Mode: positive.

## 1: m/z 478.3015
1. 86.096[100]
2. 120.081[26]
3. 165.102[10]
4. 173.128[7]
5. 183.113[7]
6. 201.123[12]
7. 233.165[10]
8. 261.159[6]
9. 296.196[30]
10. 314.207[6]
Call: Likely formula C24H39N5O5 ([M+H]+, ion C24H40N5O5+). (p = 0.94). RT = 160 s.
Peak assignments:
- 314.207: C15H28N3O4+
- 296.196: C15H26N3O3+
- 261.159: C15H21N2O2+
- 233.165: C14H21N2O+
- 201.123: C9H17N2O3+
- 183.113: C9H15N2O2+
- 173.128: C8H17N2O2+
- 165.102: C9H13N2O+
- 120.081: C8H10N+
- 86.096: C5H12N+

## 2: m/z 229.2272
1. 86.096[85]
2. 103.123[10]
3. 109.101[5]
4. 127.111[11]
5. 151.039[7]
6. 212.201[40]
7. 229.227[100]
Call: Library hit: CCCCCCCC(=O)NCCCCCN; C13H28N2O; [M+H]+. RT = 164 s.
Peak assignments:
- 229.227: precursor
- 212.201: C13H26NO+ (loss of NH3)
- 127.111: C8H15O+ (*C(=O)CCCCCCC)
- 109.101: C8H13+
- 103.123: C5H15N2+ (*NCCCCCN)
- 86.096: C5H12N+ (*CCCCCN)

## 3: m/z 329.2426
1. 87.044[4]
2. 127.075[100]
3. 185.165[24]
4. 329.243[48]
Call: Ion formula probably C17H33N2O4+. (p = 0.85). RT = 177 s.
Peak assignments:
- 329.243: precursor
- 185.165: C10H21N2O+
- 127.075: C7H11O2+
- 87.044: C4H7O2+

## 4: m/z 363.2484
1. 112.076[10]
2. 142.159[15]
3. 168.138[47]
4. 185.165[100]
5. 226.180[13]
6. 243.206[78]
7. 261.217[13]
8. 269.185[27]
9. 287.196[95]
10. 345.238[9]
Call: Likely formula C17H34N2O6 ([M+H]+, ion C17H35N2O6+). (p = 0.98). RT = 180 s.
Chance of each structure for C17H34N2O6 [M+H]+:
- O=C(NCCCCCCCCCNC(=O)OCCCO)OCCCO (in silico): 15%
- none of these: 85%
Peak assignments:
- 345.238: C17H33N2O5+ (loss of H2O)
- 287.196: C14H27N2O4+ (loss of C3H8O2)
- 269.185: C14H25N2O3+ (loss of C3H10O3)
- 261.217: C13H29N2O3+
- 243.206: C13H27N2O2+
- 226.180: C13H24NO2+
- 185.165: C10H21N2O+
- 168.138: C10H18NO+
- 142.159: C9H20N+
- 112.076: C6H10NO+

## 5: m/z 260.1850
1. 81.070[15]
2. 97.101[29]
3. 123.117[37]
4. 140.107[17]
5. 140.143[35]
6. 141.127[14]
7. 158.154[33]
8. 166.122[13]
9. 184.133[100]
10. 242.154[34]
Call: The ion is C13H26NO4+. (p = 1.00). RT = 182 s.
Peak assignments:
- 184.133: C10H18NO2+ (loss of C3H8O2)
- 166.122: C10H16NO+ (loss of C3H10O3)
- 158.154: C9H20NO+
- 141.127: C9H17O+
- 140.143: C9H18N+
- 140.107: C8H14NO+
- 123.117: C9H15+
- 97.101: C7H13+
- 81.070: C6H9+

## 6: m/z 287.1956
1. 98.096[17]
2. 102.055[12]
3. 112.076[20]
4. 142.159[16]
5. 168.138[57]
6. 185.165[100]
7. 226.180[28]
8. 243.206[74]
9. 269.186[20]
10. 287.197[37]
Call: The ion is C14H27N2O4+. (p = 0.99) Co-elutes with scan 4, which gives this ion as a fragment: possibly formed in the source. RT = 184 s.
Peak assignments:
- 287.197: precursor
- 269.186: C14H25N2O3+ (loss of H2O)
- 243.206: C13H27N2O2+ (loss of CO2)
- 226.180: C13H24NO2+ (loss of CH3NO2)
- 185.165: C10H21N2O+
- 168.138: C10H18NO+
- 142.159: C9H20N+
- 112.076: C6H10NO+
- 102.055: C4H8NO2+
- 98.096: C6H12N+

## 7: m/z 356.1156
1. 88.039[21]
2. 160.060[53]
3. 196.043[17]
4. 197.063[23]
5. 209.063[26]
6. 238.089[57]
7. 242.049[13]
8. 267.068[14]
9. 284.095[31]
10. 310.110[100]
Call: Likely formula C16H21NO6S ([M+H]+, ion C16H22NO6S+). Likely class: Carboxylic acids and derivatives. (p = 0.99). RT = 194 s.
Peak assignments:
- 310.110: C15H20NO4S+ (loss of CH2O2)
- 284.095: C13H18NO4S+ (loss of C3H4O2)
- 267.068: C13H15O4S+ (loss of C3H7NO2)
- 242.049: C10H12NO4S+
- 238.089: C12H16NO2S+
- 209.063: C11H13O2S+
- 197.063: C10H13O2S+
- 196.043: C9H10NO2S+
- 160.060: C6H10NO4+
- 88.039: C3H6NO2+

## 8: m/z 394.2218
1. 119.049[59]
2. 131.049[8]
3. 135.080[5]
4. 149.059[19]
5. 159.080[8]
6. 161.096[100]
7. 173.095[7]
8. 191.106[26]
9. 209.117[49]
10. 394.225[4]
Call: The ion is C21H32NO6+. (p = 0.99). RT = 207 s.
Peak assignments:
- 394.225: precursor
- 209.117: C12H17O3+
- 191.106: C12H15O2+
- 173.095: C12H13O+
- 161.096: C11H13O+
- 159.080: C11H11O+
- 149.059: C9H9O2+
- 135.080: C9H11O+
- 131.049: C9H7O+
- 119.049: C8H7O+

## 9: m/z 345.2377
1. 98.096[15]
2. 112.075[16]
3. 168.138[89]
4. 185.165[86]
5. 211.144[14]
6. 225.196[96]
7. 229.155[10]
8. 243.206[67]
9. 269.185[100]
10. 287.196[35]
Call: Likely formula C17H32N2O5 ([M+H]+, ion C17H33N2O5+). (p = 0.84). RT = 223 s.
Peak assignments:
- 287.196: C14H27N2O4+ (loss of C3H6O)
- 269.185: C14H25N2O3+ (loss of C3H8O2)
- 243.206: C13H27N2O2+
- 229.155: C11H21N2O3+
- 225.196: C13H25N2O+
- 211.144: C11H19N2O2+
- 185.165: C10H21N2O+
- 168.138: C10H18NO+
- 112.075: C6H10NO+
- 98.096: C6H12N+

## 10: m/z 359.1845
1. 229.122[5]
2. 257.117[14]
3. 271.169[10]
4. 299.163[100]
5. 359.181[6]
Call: The ion is C21H27O5+. (p = 0.99). RT = 225 s.
Peak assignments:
- 359.181: precursor
- 299.163: C19H23O3+ (loss of C2H4O2)
- 271.169: C18H23O2+ (loss of C3H4O3)
- 257.117: C16H17O3+
- 229.122: C15H17O2+

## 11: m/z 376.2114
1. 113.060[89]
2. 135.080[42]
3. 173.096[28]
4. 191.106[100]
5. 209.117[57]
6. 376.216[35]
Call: The ion is C21H30NO5+. (p = 1.00). RT = 228 s.
Peak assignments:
- 209.117: C12H17O3+
- 191.106: C12H15O2+
- 173.096: C12H13O+
- 135.080: C9H11O+
- 113.060: C6H9O2+

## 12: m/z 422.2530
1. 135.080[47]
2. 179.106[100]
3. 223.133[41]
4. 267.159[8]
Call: The ion is C23H36NO6+. (p = 1.00). RT = 229 s.
Peak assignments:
- 267.159: C15H23O4+
- 223.133: C13H19O3+
- 179.106: C11H15O2+
- 135.080: C9H11O+

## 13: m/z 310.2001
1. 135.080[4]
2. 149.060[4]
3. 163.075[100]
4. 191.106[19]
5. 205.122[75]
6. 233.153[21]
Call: Ion formula probably C17H28NO4+. Another ion of the same compound would help confirm this. (p = 0.72). RT = 251 s.
Peak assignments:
- 233.153: C15H21O2+ (loss of C2H7NO2)
- 205.122: C13H17O2+
- 191.106: C12H15O2+
- 163.075: C10H11O2+
- 149.060: C9H9O2+
- 135.080: C9H11O+

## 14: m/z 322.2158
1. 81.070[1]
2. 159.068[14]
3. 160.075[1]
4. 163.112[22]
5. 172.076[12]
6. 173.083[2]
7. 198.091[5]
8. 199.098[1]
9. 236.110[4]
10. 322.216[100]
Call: Likely formula C22H27NO ([M+H]+, ion C22H28NO+). (p = 0.81). RT = 287 s.
Chance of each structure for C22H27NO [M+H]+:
- CCC=CCC=CCC=CCCCc1cc(=O)c2ccccc2[nH]1 (in silico): 20%
- none of these: 80%
Peak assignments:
- 322.216: precursor
- 198.091: C13H12NO+
- 172.076: C11H10NO+
- 163.112: C11H15O+
- 160.075: C10H10NO+
- 159.068: C10H9NO+•
- 81.070: C6H9+

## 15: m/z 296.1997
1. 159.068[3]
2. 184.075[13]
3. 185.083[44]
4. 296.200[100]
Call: The ion is C20H26NO+. (p = 1.00). RT = 288 s.
Peak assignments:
- 296.200: precursor
- 185.083: C12H11NO+•
- 184.075: C12H10NO+

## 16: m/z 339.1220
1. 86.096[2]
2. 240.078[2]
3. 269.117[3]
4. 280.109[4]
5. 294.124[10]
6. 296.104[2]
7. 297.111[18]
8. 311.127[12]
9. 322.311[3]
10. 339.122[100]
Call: The ion is best explained as C20H19O5+. RT = 290 s.
Peak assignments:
- 339.122: precursor
- 311.127: C19H19O4+ (loss of CO)
- 297.111: C18H17O4+ (loss of C2H2O)
- 296.104: C18H16O4+•
- 294.124: C19H18O3+•
- 280.109: C18H16O3+•
- 269.117: C17H17O3+ (loss of C3H2O2)
- 240.078: C15H12O3+•

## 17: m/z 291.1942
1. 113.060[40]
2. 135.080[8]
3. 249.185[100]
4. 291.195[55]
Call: The ion is C18H27O3+. (p = 0.97). RT = 296 s.
Chance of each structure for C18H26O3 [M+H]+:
- COc1cc(C)c(OC(C)=O)c2c1C(C)CCC2C(C)C: 12%
- none of these: 88%
Peak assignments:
- 291.195: precursor
- 249.185: C16H25O2+ (loss of C2H2O)
- 135.080: C9H11O+
- 113.060: C6H9O2+

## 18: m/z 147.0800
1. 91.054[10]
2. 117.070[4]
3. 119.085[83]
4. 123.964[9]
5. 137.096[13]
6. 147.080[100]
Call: The ion is C10H11O+. Likely class: Benzene and substituted derivatives. (p = 1.00). RT = 299 s.
Peak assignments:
- 147.080: precursor
- 119.085: C9H11+ (loss of CO)
- 117.070: C9H9+ (loss of CH2O)
- 91.054: C7H7+ (loss of C3H4O)

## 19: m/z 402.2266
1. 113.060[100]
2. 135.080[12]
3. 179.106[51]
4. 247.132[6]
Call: Likely formula C23H28O5 ([M+NH4]+, ion C23H32NO5+). (p = 0.99). RT = 300 s.
Chance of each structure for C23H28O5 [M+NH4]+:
- C=C(C)C(=O)OCCOc1ccc(C(C)(C)c2ccc(OCCO)cc2)cc1 (in silico): 20%
- none of these: 80%
Peak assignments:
- 247.132: C15H19O3+
- 179.106: C11H15O2+
- 135.080: C9H11O+
- 113.060: C6H9O2+

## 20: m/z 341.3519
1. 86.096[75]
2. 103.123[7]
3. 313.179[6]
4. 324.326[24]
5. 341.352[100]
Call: Likely formula C21H44N2O ([M+H]+, ion C21H45N2O+). (p = 0.97). RT = 305 s.
Chance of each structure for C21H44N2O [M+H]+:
- N-(5-aminopentyl)hexadecanamide, CCCCCCCCCCCCCCCC(=O)NCCCCCN (in silico): 11%
- none of these: 89%
Peak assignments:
- 341.352: precursor
- 324.326: C21H42NO+ (loss of NH3)
- 103.123: C5H15N2+
- 86.096: C5H12N+

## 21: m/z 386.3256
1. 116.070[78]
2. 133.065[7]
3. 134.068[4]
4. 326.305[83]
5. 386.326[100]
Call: The ion is C22H44NO4+. (p = 1.00). RT = 308 s.
Peak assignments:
- 386.326: precursor
- 326.305: C20H40NO2+ (loss of C2H4O2)
- 133.065: C9H9O+
- 116.070: C5H10NO2+

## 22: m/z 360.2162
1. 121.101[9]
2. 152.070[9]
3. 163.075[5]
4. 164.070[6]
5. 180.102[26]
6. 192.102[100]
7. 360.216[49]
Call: The ion is C21H30NO4+. (p = 1.00). RT = 317 s.
Peak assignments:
- 360.216: precursor
- 192.102: C11H14NO2+
- 180.102: C10H14NO2+
- 164.070: C9H10NO2+
- 163.075: C10H11O2+
- 152.070: C8H10NO2+
- 121.101: C9H13+

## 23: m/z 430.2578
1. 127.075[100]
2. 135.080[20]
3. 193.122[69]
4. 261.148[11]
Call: The ion is C25H36NO5+. (p = 1.00). RT = 325 s.
Peak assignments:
- 261.148: C16H21O3+
- 193.122: C12H17O2+
- 135.080: C9H11O+
- 127.075: C7H11O2+

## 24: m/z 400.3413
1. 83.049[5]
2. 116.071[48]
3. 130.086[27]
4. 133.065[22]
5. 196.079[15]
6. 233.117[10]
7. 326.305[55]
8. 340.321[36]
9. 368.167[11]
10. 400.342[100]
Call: The ion is C23H46NO4+. (p = 1.00). RT = 327 s.
Peak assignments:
- 400.342: precursor
- 340.321: C21H42NO2+ (loss of C2H4O2)
- 326.305: C20H40NO2+ (loss of C3H6O2)
- 133.065: C9H9O+
- 130.086: C6H12NO2+
- 116.071: C5H10NO2+
- 83.049: C5H7O+

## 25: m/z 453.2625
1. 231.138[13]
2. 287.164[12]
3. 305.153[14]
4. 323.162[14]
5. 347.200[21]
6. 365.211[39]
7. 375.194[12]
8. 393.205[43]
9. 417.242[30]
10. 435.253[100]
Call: The ion is C28H37O5+. (p = 0.99). RT = 329 s.
Peak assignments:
- 435.253: C28H35O4+ (loss of H2O)
- 417.242: C28H33O3+ (loss of 2 H2O)
- 393.205: C25H29O4+ (loss of C3H8O)
- 375.194: C25H27O3+ (loss of C3H10O2)
- 365.211: C24H29O3+ (loss of C4H8O2)
- 347.200: C24H27O2+
- 323.162: C21H23O3+
- 305.153: C21H21O2+
- 287.164: C18H23O3+
- 231.138: C15H19O2+

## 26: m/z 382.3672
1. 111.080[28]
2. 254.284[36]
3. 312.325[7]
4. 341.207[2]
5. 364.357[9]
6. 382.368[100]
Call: The ion is C24H48NO2+. (p = 0.95). RT = 331 s.
Peak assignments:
- 382.368: precursor
- 364.357: C24H46NO+ (loss of H2O)
- 312.325: C20H42NO+ (loss of C4H6O)
- 254.284: C17H36N+
- 111.080: C7H11O+

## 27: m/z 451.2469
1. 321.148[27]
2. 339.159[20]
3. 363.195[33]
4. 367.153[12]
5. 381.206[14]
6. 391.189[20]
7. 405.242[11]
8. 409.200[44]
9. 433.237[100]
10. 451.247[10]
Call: The ion is C28H35O5+. (p = 0.98). RT = 338 s.
Peak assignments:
- 451.247: precursor
- 433.237: C28H33O4+ (loss of H2O)
- 409.200: C25H29O5+ (loss of C3H6)
- 405.242: C27H33O3+ (loss of CH2O2)
- 391.189: C25H27O4+ (loss of C3H8O)
- 381.206: C24H29O4+ (loss of C4H6O)
- 367.153: C22H23O5+ (loss of C6H12)
- 363.195: C24H27O3+ (loss of C4H8O2)
- 339.159: C21H23O4+
- 321.148: C21H21O3+

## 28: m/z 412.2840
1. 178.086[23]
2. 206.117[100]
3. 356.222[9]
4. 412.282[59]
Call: Likely formula C26H37NO3 ([M+H]+, ion C26H38NO3+). (p = 0.99). RT = 397 s.
Peak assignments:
- 412.282: precursor
- 356.222: C22H30NO3+ (loss of C4H8)
- 206.117: C12H16NO2+
- 178.086: C10H12NO2+

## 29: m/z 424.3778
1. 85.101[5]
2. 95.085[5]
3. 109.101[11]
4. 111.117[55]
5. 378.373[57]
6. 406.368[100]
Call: Likely formula C26H49NO3 ([M+H]+, ion C26H50NO3+). (p = 0.99). RT = 411 s.
Chance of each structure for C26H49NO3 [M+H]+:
- CCCCCCCCCCCCCCCCNC(=O)C1CCC(C)(C(=O)O)C1(C)C (in silico): 14%
- none of these: 86%
Peak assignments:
- 406.368: C26H48NO2+ (loss of H2O)
- 378.373: C25H48NO+ (loss of CH2O2)
- 111.117: C8H15+
- 109.101: C8H13+
- 95.085: C7H11+
- 85.101: C6H13+

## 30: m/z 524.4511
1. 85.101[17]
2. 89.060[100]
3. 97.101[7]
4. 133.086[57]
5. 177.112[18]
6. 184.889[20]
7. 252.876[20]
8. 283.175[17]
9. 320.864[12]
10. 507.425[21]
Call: Likely formula C28H58O7 ([M+NH4]+, ion C28H62NO7+). (p = 0.99). RT = 419 s.
Chance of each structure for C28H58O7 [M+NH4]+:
- CCCCCCCCCCCCCCCCOCCOCCOCCOCCOCCOCCO: 49%
- none of these: 51%
Peak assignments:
- 507.425: C28H59O7+ (loss of NH3)
- 283.175: C12H27O7+
- 97.101: C7H13+
- 85.101: C6H13+

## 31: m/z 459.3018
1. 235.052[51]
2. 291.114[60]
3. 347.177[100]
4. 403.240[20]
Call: Likely formula C28H43O3P ([M+H]+, ion C28H44O3P+). Likely class: Benzene and substituted derivatives. (p = 0.90). RT = 443 s.
Chance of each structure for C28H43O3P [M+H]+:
- bis(2,4-ditert-butylphenyl) hydrogen phosphite, CC(C)(C)c1ccc(OP(O)Oc2ccc(C(C)(C)C)cc2C(C)(C)C)c(C(C)(C)C)c1: 49%
- bis(3,5-ditert-butylphenyl) hydrogen phosphite, CC(C)(C)c1cc(OP(O)Oc2cc(C(C)(C)C)cc(C(C)(C)C)c2)cc(C(C)(C)C)c1: 3%
- bis(3,4-ditert-butylphenyl) hydrogen phosphite, CC(C)(C)c1ccc(OP(O)Oc2ccc(C(C)(C)C)c(C(C)(C)C)c2)cc1C(C)(C)C: 3%
- none of these: 45%
Peak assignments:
- 403.240: C24H36O3P+ (loss of C4H8)
- 347.177: C20H28O3P+
- 291.114: C16H20O3P+
- 235.052: C12H12O3P+

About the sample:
Sample origin: Homo sapiens
Acquired on: Q Exactive
Extract: methanol-water (1:1)
Material: tooth powder
Clinical group: no disease reported
Method: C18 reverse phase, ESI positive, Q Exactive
Study: phase2 1000 teeth
Tags: Teeth, Stains
